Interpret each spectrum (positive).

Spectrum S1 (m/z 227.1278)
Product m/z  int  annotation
55.055  21  C4H7+ (C8H12O4 lost)
57.070  20  C4H9+ (C8H10O4 lost)
67.055  23  C5H7+ (C7H12O4 lost)
71.049  18  C4H7O+ (C8H12O3 lost)
81.070  24  C6H9+ (C6H10O4 lost)
83.086  19  C6H11+ (C6H8O4 lost)
85.065  26  C5H9O+ (C7H10O3 lost)
95.086  19  C7H11+ (C5H8O4 lost)
97.101  44  C7H13+ (C5H6O4 lost)
99.044  24  C5H7O2+ (C7H12O2 lost)
107.086  43  C8H11+ (C4H8O4 lost)
109.101  48  C8H13+ (C4H6O4 lost)
123.080  24  C8H11O+ (C4H8O3 lost)
125.096  78  C8H13O+ (C4H6O3 lost)
133.101  16  C10H13+ (C2H6O4 lost)
151.112  28  C10H15O+ (C2H4O3 lost)
176.096  26
185.101  45
189.112  24  C9H17O4+ (C3H2 lost)
194.106  29
209.154  28
227.128  100  C12H19O4+ precursor
Interpretation: Composition C12H19O4+; not identified further. Possibly formed in the source. Confidence 0.99. Observed at 176 s.

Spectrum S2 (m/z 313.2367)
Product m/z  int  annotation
67.055  62  C5H7+
69.070  37  C5H9+
71.086  30  C5H11+
81.070  79  C6H9+
83.086  35  C6H11+
93.070  56  C7H9+
95.086  62  C7H11+
97.101  34  C7H13+
107.086  57  C8H11+
109.101  62  C8H13+
111.080  33  C7H11O+
121.101  43  C9H13+ (C9H20O4 lost)
125.096  44  C8H13O+ (C10H20O3 lost)
133.101  31  C10H13+ (C8H20O4 lost)
135.117  38  C10H15+ (C8H18O4 lost)
139.112  39  C9H15O+ (C9H18O3 lost)
147.117  33  C11H15+ (C7H18O4 lost)
149.060  63
149.133  34  C11H17+ (C7H16O4 lost)
173.117  30
277.216  100  C18H29O2+ (2 H2O lost)
295.226  44  C18H31O3+ (H2O lost)
Interpretation: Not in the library, but it fragments like FA 18:2;O offset by +15.9949 = +O. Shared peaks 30, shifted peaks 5. Formula C18H32O4, [M+H]+. The link is tentative. Observed at 177 s.

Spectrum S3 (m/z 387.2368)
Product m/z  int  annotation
55.055  36  C4H7+
67.055  14  C5H7+
69.034  7  C4H5O+
69.070  8  C5H9+
79.054  22  C6H7+
81.070  14  C6H9+
83.086  31  C6H11+
97.101  94  C7H13+
98.105  7
107.086  30  C8H11+
125.096  100  C8H13O+
126.099  8
135.080  6  C9H11O+
143.107  13  C8H15O2+
153.091  9  C9H13O2+
171.102  13  C9H15O3+
189.112  54  C9H17O4+ (C11H18O3 lost)
190.115  5
199.133  6  C11H19O3+ (C9H16O4 lost)
227.128  12  C12H19O4+ (C8H16O3 lost)
351.217  9  C20H31O5+ (2 H2O lost)
387.238  31  C20H35O7+ precursor
Interpretation: Composition C20H35O7+; not identified further. Confidence 1.00. Observed at 178 s.

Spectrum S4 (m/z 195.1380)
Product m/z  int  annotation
67.055  59  C5H7+ (C7H12O2 lost)
69.070  19  C5H9+ (C7H10O2 lost)
71.049  20  C4H7O+ (C8H12O lost)
79.054  30  C6H7+ (C6H12O2 lost)
81.070  100  C6H9+ (C6H10O2 lost)
83.086  20  C6H11+ (C6H8O2 lost)
85.029  37  C4H5O2+ (C8H14 lost)
89.060  22
91.054  26  C7H7+ (C5H12O2 lost)
93.070  71  C7H9+ (C5H10O2 lost)
95.086  31  C7H11+ (C5H8O2 lost)
97.065  18  C6H9O+ (C6H10O lost)
107.086  34  C8H11+ (C4H8O2 lost)
117.070  15  C9H9+ (C3H10O2 lost)
121.101  17  C9H13+ (C3H6O2 lost)
131.086  17  C10H11+ (C2H8O2 lost)
133.101  34  C10H13+ (C2H6O2 lost)
135.117  49  C10H15+ (C2H4O2 lost)
149.133  31  C11H17+ (CH2O2 lost)
159.117  23  C12H15+ (2 H2O lost)
177.127  19  C12H17O+ (H2O lost)
195.138  35  C12H19O2+ precursor
Interpretation: Composition C12H19O2+; not identified further. Confidence 1.00. Observed at 179 s.

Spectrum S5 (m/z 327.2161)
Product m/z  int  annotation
59.050  93  C3H7O+
71.086  44  C5H11+
93.070  62  C7H9+
95.086  55  C7H11+
99.044  62  C5H7O2+
99.081  44  C6H11O+
107.085  51  C8H11+
111.080  34  C7H11O+
123.081  37  C8H11O+
125.096  45  C8H13O+
135.081  38  C9H11O+ (C9H20O4 lost)
139.112  36  C9H15O+ (C9H16O4 lost)
149.060  99  C9H9O2+ (C9H22O3 lost)
151.112  44  C10H15O+ (C8H16O4 lost)
153.091  44  C9H13O2+ (C9H18O3 lost)
155.107  36  C9H15O2+ (C9H16O3 lost)
205.123  64
223.133  71  C13H19O3+ (C5H12O2 lost)
267.158  36  C15H23O4+ (C3H8O lost)
273.185  36  C18H25O2+ (3 H2O lost)
291.195  100  C18H27O3+ (2 H2O lost)
309.204  38
Interpretation: Composition C18H31O5+; not identified further. Confidence 0.98. Observed at 180 s.

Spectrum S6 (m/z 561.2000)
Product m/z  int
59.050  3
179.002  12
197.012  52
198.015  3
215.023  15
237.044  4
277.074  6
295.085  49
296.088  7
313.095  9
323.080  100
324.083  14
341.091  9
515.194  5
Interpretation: No annotation. Observed at 180 s.

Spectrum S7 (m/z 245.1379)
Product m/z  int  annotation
55.055  21  C4H7+ (C8H14O5 lost)
57.034  19  C3H5O+ (C9H16O4 lost)
67.055  14  C5H7+ (C7H14O5 lost)
71.049  19  C4H7O+ (C8H14O4 lost)
79.054  8  C6H7+ (C6H14O5 lost)
81.070  11  C6H9+ (C6H12O5 lost)
83.086  26  C6H11+ (C6H10O5 lost)
93.070  8  C7H9+ (C5H12O5 lost)
97.101  80  C7H13+ (C5H8O5 lost)
107.086  26  C8H11+ (C4H10O5 lost)
109.101  9  C8H13+ (C4H8O5 lost)
125.096  100  C8H13O+ (C4H8O4 lost)
126.100  9
135.081  10  C9H11O+ (C3H10O4 lost)
149.133  10  C11H17+ (CH4O5 lost)
153.091  8  C9H13O2+ (C3H8O3 lost)
167.143  27  C11H19O+ (CH2O4 lost)
171.102  18  C9H15O3+ (C3H6O2 lost)
189.112  73  C9H17O4+ (C3H4O lost)
190.116  9
227.128  10
245.138  68  C12H21O5+ precursor
Interpretation: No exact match. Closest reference: Diethyl 2-methyl-3-oxosuccinate, CCOC(=O)C(=O)C(C)C(=O)OCC ([M+H]+ 203.0914), shifted by +42.0470 (+C3H6). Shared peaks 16, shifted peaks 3. So [M+H]+ of C12H20O5. Treat the relationship as a lead only. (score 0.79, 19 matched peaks). Observed at 183 s.

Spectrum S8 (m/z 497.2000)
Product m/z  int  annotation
71.049  9  C4H7O+
81.070  9  C6H9+
91.054  12  C7H7+
93.070  10  C7H9+
95.049  37  C6H7O+
99.044  11  C5H7O2+
105.070  16  C8H9+
107.085  12  C8H11+
117.070  71  C9H9+
121.065  10  C8H9O+
125.096  18  C8H13O+
131.086  18  C10H11+
133.101  23  C10H13+
157.101  17  C12H13+
175.112  38  C12H15O+
257.115  16  C14H18NaO3+
259.093  9  C13H16NaO4+
317.135  27  C16H22NaO5+ (C6H12O6 lost)
377.157  43  C18H26NaO7+ (C4H8O4 lost)
437.178  62  C20H30NaO9+ (C2H4O2 lost)
438.181  14
497.199  100  C22H34NaO11+ precursor
Interpretation: C22H34NaO11+; most likely C22H34O11 as [M+Na]+. No structure assigned. Confidence 0.97. Observed at 183 s.

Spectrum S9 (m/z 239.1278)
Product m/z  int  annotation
57.034  5  C3H5O+ (C10H14O3 lost)
59.050  84  C3H7O+ (C10H12O3 lost)
105.034  100  C7H5O+ (C6H14O3 lost)
106.037  11
117.091  5  C6H13O2+ (C7H6O2 lost)
123.044  3
163.075  97  C10H11O2+ (C3H8O2 lost)
164.079  15
222.149  6
Interpretation: C13H19O4+; most likely C13H18O4 as [M+H]+. No structure assigned. Likely class: Benzene and substituted derivatives. Confidence 0.97. Observed at 183 s.
Possible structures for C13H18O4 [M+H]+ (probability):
1-(2-hydroxypropoxy)propan-2-yl benzoate, CC(O)COCC(C)OC(=O)c1ccccc1 (0.10)
other (0.90)

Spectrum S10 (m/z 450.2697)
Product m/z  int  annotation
55.055  5  C4H7+
67.055  5  C5H7+
83.086  9  C6H11+
97.101  31  C7H13+
107.086  9  C8H11+
125.096  54  C8H13O+
126.099  4
135.080  5  C9H11O+
143.107  3
153.091  5  C9H13O2+
171.102  21  C9H15O3+
189.112  54  C9H17O4+
190.115  5
227.128  81  C12H19O4+
228.131  11
245.138  100  C12H21O5+
246.142  15
397.222  12  C21H33O7+ (2 H2O + NH3 lost)
415.233  31  C21H35O8+ (H2O + NH3 lost)
416.236  8
Interpretation: Tentative composition C21H40NO9+. Observed at 184 s.

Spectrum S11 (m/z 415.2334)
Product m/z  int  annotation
55.055  21  C4H7+
67.055  10  C5H7+
69.034  8  C4H5O+
79.054  7  C6H7+
81.070  7  C6H9+
83.086  24  C6H11+
93.070  5  C7H9+
97.101  83  C7H13+
98.104  6
107.086  21  C8H11+
117.070  6  C9H9+
125.096  100  C8H13O+
126.099  8
135.080  9  C9H11O+
143.107  5  C8H15O2+
153.091  9  C9H13O2+
171.102  16  C9H15O3+
189.112  67  C9H17O4+
227.128  42  C12H19O4+ (C9H16O4 lost)
228.131  6
397.222  8  C21H33O7+ (H2O lost)
415.233  34  C21H35O8+ precursor
Interpretation: Composition C21H35O8+; not identified further. Confidence 0.94. Observed at 184 s.

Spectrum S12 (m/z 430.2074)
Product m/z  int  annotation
89.060  28  C4H9O2+
105.034  9  C7H5O+
113.060  5  C6H9O2+
115.039  15  C5H7O3+
149.060  100  C9H9O2+
150.063  10
159.065  4
193.086  15  C11H13O3+
203.091  8  C9H15O5+
247.117  6  C11H19O6+ (C9H13NO3 lost)
307.117  5
Interpretation: C20H32NO9+; most likely C20H28O9 as [M+NH4]+. No structure assigned. Likely class: Benzene and substituted derivatives. Confidence 0.96. Observed at 184 s.
Possible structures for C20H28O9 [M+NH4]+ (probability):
O=C(CCCC(=O)OCCOCCOC(=O)c1ccccc1)OCCOCCO (in silico) (0.12)
other (0.88)

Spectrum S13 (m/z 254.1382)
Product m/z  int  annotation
69.070  3
70.065  17
81.070  3
87.044  43  C4H7O2+ (C9H13NO2 lost)
95.086  4
97.065  5  C6H9O+ (C7H11NO3 lost)
105.034  70  C7H5O+ (C6H15NO3 lost)
106.037  6
112.087  10
115.075  15  C6H11O2+ (C7H9NO2 lost)
149.060  100  C9H9O2+ (C4H11NO2 lost)
150.063  14
163.075  85  C10H11O2+ (C3H9NO2 lost)
164.079  11
Interpretation: C13H20NO4+; most likely C13H16O4 as [M+NH4]+. No structure assigned. Likely class: Benzene and substituted derivatives. Confidence 0.95. Observed at 185 s.

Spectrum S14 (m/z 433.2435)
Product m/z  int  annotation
55.055  9  C4H7+
67.055  7  C5H7+
83.086  13  C6H11+
97.101  50  C7H13+
107.086  13  C8H11+
125.096  69  C8H13O+
126.099  5
135.080  7  C9H11O+
153.091  6  C9H13O2+
171.102  17  C9H15O3+
175.112  8  C12H15O+
189.112  54  C9H17O4+
190.116  5
227.128  100  C12H19O4+
228.131  15
235.133  22  C14H19O3+ (C7H18O6 lost)
236.136  5
245.138  40  C12H21O5+ (C9H16O4 lost)
246.142  5
397.222  14  C21H33O7+ (2 H2O lost)
415.233  33  C21H35O8+ (H2O lost)
416.236  9
Interpretation: Tentative composition C21H37O9+. Observed at 186 s.

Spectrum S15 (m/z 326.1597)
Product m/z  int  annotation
99.044  16  C5H7O2+
105.033  6  C7H5O+
143.070  29  C7H11O3+ (C9H13NO3 lost)
149.060  100  C9H9O2+ (C7H15NO4 lost)
150.063  10
Interpretation: C16H24NO6+; most likely C16H20O6 as [M+NH4]+. No structure assigned. Likely class: Benzene and substituted derivatives. Confidence 0.99. Observed at 187 s.
Possible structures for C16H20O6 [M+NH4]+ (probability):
CC(=O)CCC(=O)OCCOCCOC(=O)c1ccccc1 (in silico) (0.20)
other (0.80)

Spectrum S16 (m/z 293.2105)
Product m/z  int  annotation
67.055  17  C5H7+
71.086  10  C5H11+
81.070  14  C6H9+
93.070  16  C7H9+
95.049  45  C6H7O+ (C12H22O2 lost)
95.086  100  C7H11+ (C11H18O3 lost)
96.089  11
99.080  11  C6H11O+ (C12H18O2 lost)
105.070  10  C8H9+ (C10H20O3 lost)
107.086  14  C8H11+ (C10H18O3 lost)
109.101  11  C8H13+ (C10H16O3 lost)
119.086  11  C9H11+ (C9H18O3 lost)
123.080  10  C8H11O+ (C10H18O2 lost)
147.117  13  C11H15+ (C7H14O3 lost)
149.096  19  C10H13O+ (C8H16O2 lost)
151.112  22  C10H15O+ (C8H14O2 lost)
155.107  14  C9H15O2+ (C9H14O lost)
163.112  24  C11H15O+ (C7H14O2 lost)
215.128  13
223.133  18  C13H19O3+ (C5H10 lost)
275.200  22  C18H27O2+ (H2O lost)
293.211  85  C18H29O3+ precursor
Interpretation: Composition C18H29O3+; not identified further. Likely class: Fatty Acyls. Confidence 1.00. Observed at 188 s.

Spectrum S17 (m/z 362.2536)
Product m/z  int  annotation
59.050  34  C3H7O+
67.055  35  C5H7+
71.086  54  C5H11+
81.070  47  C6H9+
83.086  33  C6H11+
93.070  40  C7H9+
95.086  67  C7H11+
97.101  41  C7H13+
99.081  52  C6H11O+
105.070  34  C8H9+
107.086  47  C8H11+
109.101  41  C8H13+
121.101  31  C9H13+
123.080  73  C8H11O+
125.096  82  C8H13O+
139.112  40  C9H15O+
155.107  53  C9H15O2+
189.112  33  C9H17O4+ (C9H19NO2 lost)
193.122  55  C12H17O2+ (C6H19NO4 lost)
209.117  44
291.195  100  C18H27O3+ (H9NO3 lost)
309.206  45  C18H29O4+ (2 H2O + NH3 lost)
Interpretation: C18H36NO6+; most likely C18H32O6 as [M+NH4]+. No structure assigned. Confidence 1.00. Observed at 188 s.

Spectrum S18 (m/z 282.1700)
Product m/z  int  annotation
67.055  25  C5H7+
69.034  56  C4H5O+
81.070  37  C6H9+
89.060  32
93.070  51  C7H9+ (C8H15NO4 lost)
95.049  25  C6H7O+ (C9H17NO3 lost)
95.086  100  C7H11+ (C8H13NO4 lost)
99.044  39  C5H7O2+ (C10H17NO2 lost)
99.080  29  C6H11O+ (C9H13NO3 lost)
107.086  36  C8H11+ (C7H13NO4 lost)
109.101  42  C8H13+ (C7H11NO4 lost)
119.086  36  C9H11+ (C6H13NO4 lost)
121.101  41  C9H13+ (C6H11NO4 lost)
123.080  34  C8H11O+ (C7H13NO3 lost)
125.096  34  C8H13O+ (C7H11NO3 lost)
135.117  31  C10H15+ (C5H9NO4 lost)
137.096  42  C9H13O+ (C6H11NO3 lost)
205.123  57  C13H17O2+ (C2H7NO2 lost)
236.164  26  C14H22NO2+ (CH2O2 lost)
247.169  28
263.200  25
265.179  41
Interpretation: Composition C15H24NO4+; not identified further. Confidence 1.00. Observed at 189 s.

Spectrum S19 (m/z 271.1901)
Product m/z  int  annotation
55.055  10  C4H7+
59.050  100  C3H7O+
67.055  8  C5H7+
69.070  22  C5H9+
81.070  21  C6H9+ (C9H18O4 lost)
83.086  19  C6H11+ (C9H16O4 lost)
91.054  9  C7H7+ (C8H20O4 lost)
93.070  32  C7H9+ (C8H18O4 lost)
95.086  19  C7H11+ (C8H16O4 lost)
97.101  20  C7H13+ (C8H14O4 lost)
107.085  10  C8H11+ (C7H16O4 lost)
109.101  13  C8H13+ (C7H14O4 lost)
111.080  8  C7H11O+ (C8H16O3 lost)
111.117  9  C8H15+ (C7H12O4 lost)
119.086  8  C9H11+ (C6H16O4 lost)
121.101  10  C9H13+ (C6H14O4 lost)
123.117  7  C9H15+ (C6H12O4 lost)
133.101  12  C10H13+ (C5H14O4 lost)
135.117  8  C10H15+ (C5H12O4 lost)
147.117  9  C11H15+ (C4H12O4 lost)
217.195  19
235.206  10
Interpretation: C15H27O4+; most likely C15H26O4 as [M+H]+. No structure assigned. Confidence 0.92. Observed at 190 s.

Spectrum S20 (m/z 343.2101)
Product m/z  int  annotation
81.070  39  C6H9+
93.070  34  C7H9+
95.086  70  C7H11+
97.101  31  C7H13+
105.033  57  C7H5O+
107.086  44  C8H11+
109.101  38  C8H13+
119.086  29  C9H11+
121.101  38  C9H13+
123.080  39  C8H11O+
125.096  58  C8H13O+
137.096  28  C9H13O+
139.112  27  C9H15O+
163.075  100  C10H11O2+ (C8H20O4 lost)
167.107  32  C10H15O2+ (C8H16O4 lost)
189.112  35  C9H17O4+ (C9H14O2 lost)
195.102  33  C11H15O3+ (C7H16O3 lost)
273.185  35
289.179  27  C18H25O3+ (3 H2O lost)
291.195  65
307.190  32  C18H27O4+ (2 H2O lost)
309.205  29
Interpretation: Tentative composition C18H31O6+. Confidence 0.56. Observed at 190 s.

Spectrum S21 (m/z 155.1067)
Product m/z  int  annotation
55.055  5  C4H7+ (C5H8O2 lost)
57.070  4
67.055  65  C5H7+ (C4H8O2 lost)
68.058  4
69.034  5  C4H5O+ (C5H10O lost)
69.070  7  C5H9+ (C4H6O2 lost)
71.049  4
81.034  11  C5H5O+ (C4H10O lost)
81.070  11  C6H9+ (C3H6O2 lost)
93.070  5  C7H9+ (C2H6O2 lost)
95.049  11  C6H7O+ (C3H8O lost)
95.086  13  C7H11+ (C2H4O2 lost)
99.044  5  C5H7O2+ (C4H8 lost)
109.101  100  C8H13+ (CH2O2 lost)
110.104  10
113.964  5
137.096  12  C9H13O+ (H2O lost)
Interpretation: Composition C9H15O2+; not identified further. Confidence 1.00. Observed at 192 s.

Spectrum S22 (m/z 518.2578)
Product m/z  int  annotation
71.049  14  C4H7O+
81.070  13  C6H9+
91.054  11  C7H7+
93.070  9  C7H9+
95.049  51  C6H7O+
99.044  13  C5H7O2+
105.070  8  C8H9+
117.070  74  C9H9+
121.065  16  C8H9O+
129.070  11  C10H9+
131.086  20  C10H11+
143.086  65  C11H11+
144.089  8
147.080  11  C10H11O+
155.086  11  C12H11+
157.101  16  C12H13+
159.117  24  C12H15+
183.117  25  C14H15+
201.127  100  C14H17O+
202.131  16
261.148  18  C16H21O3+
321.169  9  C18H25O5+ (C6H15NO6 lost)
Interpretation: C24H40NO11+; most likely C24H36O11 as [M+NH4]+. No structure assigned. Confidence 0.96. Observed at 193 s.

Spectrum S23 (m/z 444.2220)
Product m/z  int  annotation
59.050  21  C3H7O+
89.060  5  C4H9O2+
99.044  4
101.023  7  C4H5O3+
105.034  17  C7H5O+
113.060  3
117.091  5  C6H13O2+
145.050  9  C6H9O4+
149.060  100  C9H9O2+
150.063  9
159.065  21  C7H11O4+
163.075  32  C10H11O2+
193.086  11  C11H13O3+
247.117  4
293.102  3
351.144  6  C18H23O7+ (C3H11NO2 lost)
Interpretation: C21H34NO9+; most likely C21H30O9 as [M+NH4]+. No structure assigned. Likely class: Benzene and substituted derivatives. Confidence 0.97. Observed at 194 s.

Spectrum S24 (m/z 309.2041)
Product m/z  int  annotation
67.055  8  C5H7+
71.049  9  C4H7O+
71.086  8  C5H11+
81.070  10  C6H9+
93.070  9  C7H9+
95.086  11  C7H11+
99.044  27  C5H7O2+
99.080  8  C6H11O+
107.086  9  C8H11+
109.065  8  C7H9O+
109.101  8  C8H13+
119.086  7  C9H11+ (C9H18O4 lost)
121.101  7  C9H13+ (C9H16O4 lost)
123.080  12  C8H11O+ (C10H18O3 lost)
149.060  8
165.091  8  C10H13O2+ (C8H16O2 lost)
165.127  10  C11H17O+ (C7H12O3 lost)
193.122  26  C12H17O2+ (C6H12O2 lost)
273.184  11
291.195  32  C18H27O3+ (H2O lost)
292.197  6
309.203  100  C18H29O4+ precursor
Interpretation: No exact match. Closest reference: FA 18:3;O2 ([M+H-H2O]+ 293.2111), shifted by +15.9949 (+O). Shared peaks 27, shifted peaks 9. Ion formula C18H29O4+. Treat the relationship as a lead only. Observed at 196 s.

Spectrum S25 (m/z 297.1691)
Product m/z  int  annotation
57.034  5  C3H5O+
59.050  34  C3H7O+
67.055  9  C5H7+
69.070  4  C5H9+
71.050  5  C4H7O+
81.070  15  C6H9+
93.070  5  C7H9+
95.086  17  C7H11+
99.081  4  C6H11O+ (C10H14O4 lost)
105.034  57  C7H5O+ (C9H20O4 lost)
107.086  5  C8H11+ (C8H14O5 lost)
109.101  13  C8H13+ (C8H12O5 lost)
117.091  5  C6H13O2+ (C10H12O3 lost)
121.101  7  C9H13+ (C7H12O5 lost)
123.117  5  C9H15+ (C7H10O5 lost)
135.117  4  C10H15+ (C6H10O5 lost)
153.091  5  C9H13O2+ (C7H12O3 lost)
163.075  100  C10H11O2+ (C6H14O3 lost)
164.079  12
256.190  7
279.195  6
279.231  6
Interpretation: C16H25O5+; most likely C16H24O5 as [M+H]+. No structure assigned. Likely class: Benzene and substituted derivatives. Confidence 0.93. Observed at 197 s.
Possible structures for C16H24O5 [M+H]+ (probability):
CC(CO)OCC(C)OCC(C)OC(=O)c1ccccc1 (0.19)
2-[2-(2-hydroxypropoxy)propoxy]propyl benzoate, CC(O)COC(C)COC(C)COC(=O)c1ccccc1 (0.05)
other (0.76)

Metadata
Organism: Homo sapiens
Instrument: Q Exactive
Study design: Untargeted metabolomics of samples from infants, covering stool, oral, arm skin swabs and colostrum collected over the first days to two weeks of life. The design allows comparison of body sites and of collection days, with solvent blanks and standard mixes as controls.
Sample metadata: method: C18 reverse phase, positive ESI, Q Exactive; extract: ethanol-water (9:1); time: day 2; material: oral cavity swab
Tags: SEED, untargeted metabolomics, fecal
Accession: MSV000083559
